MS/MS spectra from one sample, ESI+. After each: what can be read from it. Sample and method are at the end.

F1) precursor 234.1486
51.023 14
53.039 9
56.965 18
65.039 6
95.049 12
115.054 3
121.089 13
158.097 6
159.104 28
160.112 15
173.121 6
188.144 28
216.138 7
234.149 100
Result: Composition C14H20NO2+; not identified further. Elutes at 4.9 min.
Peak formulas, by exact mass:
  m/z 234.149 precursor
  m/z 216.138 C14H18NO+ (loss of H2O)
  m/z 188.144 C13H18N+ (loss of CH2O2)
  m/z 173.121 C12H15N+•
  m/z 160.112 C11H14N+ (loss of C3H6O2)
  m/z 159.104 C11H13N+•
  m/z 158.097 C11H12N+ (loss of C3H8O2)
  m/z 121.089 C8H11N+•
  m/z 115.054 C9H7+
  m/z 95.049 C6H7O+
  m/z 65.039 C5H5+
  m/z 53.039 C4H5+
  m/z 51.023 C4H3+

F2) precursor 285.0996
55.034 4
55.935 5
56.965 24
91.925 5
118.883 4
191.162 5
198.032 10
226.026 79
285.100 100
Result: Composition C14H18KN2O2+; not identified further. Another ion of the same compound would help confirm this. Elutes at 5.0 min.
Peak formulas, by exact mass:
  m/z 285.100 precursor
  m/z 226.026 C11H9KNO2+ (loss of C3H9N)
  m/z 198.032 C10H9KNO+ (loss of C4H9NO)

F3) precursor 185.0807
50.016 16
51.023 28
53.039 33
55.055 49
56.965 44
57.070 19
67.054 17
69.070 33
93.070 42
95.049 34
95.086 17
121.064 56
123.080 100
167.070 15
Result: Likely formula C9H12O4 ([M+H]+, ion C9H13O4+). Elutes at 5.3 min.
Peak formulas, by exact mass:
  m/z 167.070 C9H11O3+ (loss of H2O)
  m/z 123.080 C8H11O+ (loss of CH2O3)
  m/z 121.064 C8H9O+ (loss of CH2O2 + H2O)
  m/z 95.086 C7H11+ (loss of C2H2O4)
  m/z 95.049 C6H7O+ (loss of C3H6O3)
  m/z 93.070 C7H9+ (loss of C2H4O4)
  m/z 69.070 C5H9+
  m/z 67.054 C5H7+
  m/z 57.070 C4H9+
  m/z 55.055 C4H7+
  m/z 53.039 C4H5+
  m/z 51.023 C4H3+
  m/z 50.016 C4H2+•

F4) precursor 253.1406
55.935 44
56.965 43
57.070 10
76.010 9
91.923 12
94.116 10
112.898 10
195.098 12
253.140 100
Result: No confident match or formula. Elutes at 5.6 min.

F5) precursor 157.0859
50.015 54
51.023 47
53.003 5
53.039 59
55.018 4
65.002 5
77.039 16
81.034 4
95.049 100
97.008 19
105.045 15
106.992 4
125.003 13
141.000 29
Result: Composition C8H13O3+; not identified further. Elutes at 6.1 min.
Peak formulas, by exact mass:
  m/z 95.049 C6H7O+ (loss of C2H6O2)
  m/z 77.039 C6H5+ (loss of C2H8O3)
  m/z 65.002 C4HO+ (loss of C4H12O2)
  m/z 55.018 C3H3O+
  m/z 53.039 C4H5+
  m/z 53.003 C3HO+
  m/z 51.023 C4H3+
  m/z 50.015 C4H2+•

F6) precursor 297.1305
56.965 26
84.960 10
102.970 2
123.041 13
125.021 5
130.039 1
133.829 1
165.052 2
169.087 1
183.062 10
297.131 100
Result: No annotation. Elutes at 6.5 min.

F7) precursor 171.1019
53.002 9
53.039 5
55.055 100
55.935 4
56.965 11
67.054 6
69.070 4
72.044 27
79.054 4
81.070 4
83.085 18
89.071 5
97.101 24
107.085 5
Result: Tentative composition C9H15O3+. Elutes at 6.9 min.
Peak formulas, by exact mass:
  m/z 107.085 C8H11+ (loss of CH2O2 + H2O)
  m/z 97.101 C7H13+ (loss of C2H2O3)
  m/z 83.085 C6H11+ (loss of C3H4O3)
  m/z 81.070 C6H9+ (loss of C3H6O3)
  m/z 67.054 C5H7+
  m/z 55.055 C4H7+
  m/z 53.039 C4H5+
  m/z 53.002 C3HO+

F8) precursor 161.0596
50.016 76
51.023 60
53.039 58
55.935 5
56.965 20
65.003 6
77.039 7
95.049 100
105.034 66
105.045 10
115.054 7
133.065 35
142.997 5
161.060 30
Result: Composition C10H9O2+; not identified further. Elutes at 7.2 min.
Peak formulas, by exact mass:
  m/z 161.060 precursor
  m/z 133.065 C9H9O+ (loss of CO)
  m/z 115.054 C9H7+ (loss of CH2O2)
  m/z 105.034 C7H5O+ (loss of C3H4O)
  m/z 95.049 C6H7O+ (loss of C4H2O)
  m/z 77.039 C6H5+ (loss of C4H4O2)
  m/z 65.003 C4HO+ (loss of C6H8O)
  m/z 53.039 C4H5+
  m/z 51.023 C4H3+
  m/z 50.016 C4H2+•

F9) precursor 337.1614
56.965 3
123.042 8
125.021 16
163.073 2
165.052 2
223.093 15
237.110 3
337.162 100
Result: Likely formula C16H26O6 ([M+Na]+, ion C16H26NaO6+). Elutes at 7.5 min.
Peak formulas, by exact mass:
  m/z 337.162 precursor
  m/z 237.110 C11H18NaO4+
  m/z 223.093 C10H16NaO4+
  m/z 165.052 C7H10NaO3+
  m/z 163.073 C8H12NaO2+
  m/z 125.021 C4H6NaO3+
  m/z 123.042 C5H8NaO2+

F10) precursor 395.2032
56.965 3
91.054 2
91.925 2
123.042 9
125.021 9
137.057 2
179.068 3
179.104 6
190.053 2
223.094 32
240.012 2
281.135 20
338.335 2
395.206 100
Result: Likely formula C19H32O7 ([M+Na]+, ion C19H32NaO7+). Elutes at 7.6 min.
Peak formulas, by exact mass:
  m/z 395.206 precursor
  m/z 281.135 C13H22NaO5+
  m/z 223.094 C10H16NaO4+
  m/z 179.104 C9H16NaO2+
  m/z 179.068 C8H12NaO3+
  m/z 137.057 C6H10NaO2+
  m/z 125.021 C4H6NaO3+
  m/z 123.042 C5H8NaO2+
  m/z 91.054 C7H7+
Structure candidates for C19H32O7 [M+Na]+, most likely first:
  Myriaporone 3, CC=CC(C)C1OC1(C)C(O)C(CO)C(=O)C1COC(O)(CC)CC1O: 0.19
  CC=CC(C)C1OC1(C)C(O)C(CO)C(=O)C(CO)C(O)CC(=O)CC: 0.04
  not listed: 0.77

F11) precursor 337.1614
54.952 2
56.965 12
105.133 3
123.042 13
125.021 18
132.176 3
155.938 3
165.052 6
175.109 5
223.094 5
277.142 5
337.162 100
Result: Likely formula C16H26O6 ([M+Na]+, ion C16H26NaO6+). Elutes at 7.9 min.
Peak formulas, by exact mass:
  m/z 337.162 precursor
  m/z 277.142 C14H22NaO4+ (loss of C2H4O2)
  m/z 223.094 C10H16NaO4+
  m/z 175.109 C10H16NaO+
  m/z 165.052 C7H10NaO3+
  m/z 125.021 C4H6NaO3+
  m/z 123.042 C5H8NaO2+

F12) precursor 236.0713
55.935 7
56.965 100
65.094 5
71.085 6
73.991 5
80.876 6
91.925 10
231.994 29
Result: No confident match or formula. Elutes at 8.1 min.

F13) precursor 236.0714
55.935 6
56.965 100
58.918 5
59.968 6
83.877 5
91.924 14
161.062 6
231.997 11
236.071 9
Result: Unassigned. Elutes at 8.5 min.

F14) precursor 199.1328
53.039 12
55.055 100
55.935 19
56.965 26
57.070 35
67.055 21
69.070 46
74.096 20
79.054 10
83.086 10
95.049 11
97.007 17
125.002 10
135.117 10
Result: Composition C11H19O3+; not identified further. Elutes at 8.5 min.
Peak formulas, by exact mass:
  m/z 135.117 C10H15+ (loss of CH2O2 + H2O)
  m/z 95.049 C6H7O+
  m/z 83.086 C6H11+
  m/z 79.054 C6H7+
  m/z 69.070 C5H9+
  m/z 67.055 C5H7+
  m/z 57.070 C4H9+
  m/z 55.055 C4H7+
  m/z 53.039 C4H5+

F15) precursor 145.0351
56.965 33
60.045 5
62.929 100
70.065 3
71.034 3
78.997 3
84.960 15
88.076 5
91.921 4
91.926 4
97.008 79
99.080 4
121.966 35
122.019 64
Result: No confident match or formula. Elutes at 8.6 min.

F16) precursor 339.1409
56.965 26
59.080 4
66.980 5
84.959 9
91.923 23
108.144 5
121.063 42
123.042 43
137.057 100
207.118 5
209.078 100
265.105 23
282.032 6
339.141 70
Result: Likely formula C15H24O7 ([M+Na]+, ion C15H24NaO7+). Elutes at 8.6 min.
Peak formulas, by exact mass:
  m/z 339.141 precursor
  m/z 265.105 C12H18NaO5+ (loss of C3H6O2)
  m/z 209.078 C9H14NaO4+
  m/z 137.057 C6H10NaO2+
  m/z 123.042 C5H8NaO2+
  m/z 121.063 C6H10NaO+
  m/z 66.980 CNaO2+

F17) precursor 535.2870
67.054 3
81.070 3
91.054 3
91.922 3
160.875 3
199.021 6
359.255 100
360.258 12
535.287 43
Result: Likely formula C27H44O9 ([M+Na]+, ion C27H44NaO9+). Class: Steroids and steroid derivatives. Elutes at 8.8 min.
Peak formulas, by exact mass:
  m/z 535.287 precursor
  m/z 359.255 C21H36NaO3+
  m/z 199.021 C6H8NaO6+
Structure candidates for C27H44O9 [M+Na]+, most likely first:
  Pregnanetriol 3a-O-b-glucuronide, CC(O)C1(O)CCC2C3CCC4CC(OC5OC(C(=O)O)C(O)C(O)C5O)CCC4(C)C3CCC21C: 0.09
  CC(O)C1CCC2C3CC(O)C4CC(OC5OC(C(=O)O)C(O)C(O)C5O)CCC4(C)C3CCC12C: 0.04
  not listed: 0.87

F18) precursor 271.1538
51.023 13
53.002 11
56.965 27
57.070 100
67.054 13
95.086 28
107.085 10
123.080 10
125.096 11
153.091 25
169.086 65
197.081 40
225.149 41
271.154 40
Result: Composition C14H23O5+; not identified further. Elutes at 9.1 min.
Peak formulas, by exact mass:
  m/z 271.154 precursor
  m/z 225.149 C13H21O3+ (loss of CH2O2)
  m/z 197.081 C10H13O4+ (loss of C4H10O)
  m/z 169.086 C9H13O3+
  m/z 153.091 C9H13O2+
  m/z 125.096 C8H13O+
  m/z 123.080 C8H11O+
  m/z 107.085 C8H11+
  m/z 95.086 C7H11+
  m/z 67.054 C5H7+
  m/z 57.070 C4H9+
  m/z 53.002 C3HO+
  m/z 51.023 C4H3+

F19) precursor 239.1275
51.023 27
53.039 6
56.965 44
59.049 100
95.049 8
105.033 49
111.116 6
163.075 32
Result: Likely formula C13H18O4 ([M+H]+, ion C13H19O4+). Class: Benzene and substituted derivatives. Elutes at 9.1 min.
Peak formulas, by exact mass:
  m/z 163.075 C10H11O2+ (loss of C3H8O2)
  m/z 111.116 C8H15+
  m/z 105.033 C7H5O+
  m/z 95.049 C6H7O+
  m/z 59.049 C3H7O+
  m/z 53.039 C4H5+
  m/z 51.023 C4H3+

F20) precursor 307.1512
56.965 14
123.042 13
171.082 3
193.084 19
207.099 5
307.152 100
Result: Likely formula C15H24O5 ([M+Na]+, ion C15H24NaO5+). Elutes at 9.2 min.
Peak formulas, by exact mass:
  m/z 307.152 precursor
  m/z 207.099 C10H16NaO3+
  m/z 193.084 C9H14NaO3+
  m/z 123.042 C5H8NaO2+

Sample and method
Organism or sample type: Homo sapiens
Mass spectrometer: Q Exactive
Clinical group: first episode psychosis
Material: plasma
Title: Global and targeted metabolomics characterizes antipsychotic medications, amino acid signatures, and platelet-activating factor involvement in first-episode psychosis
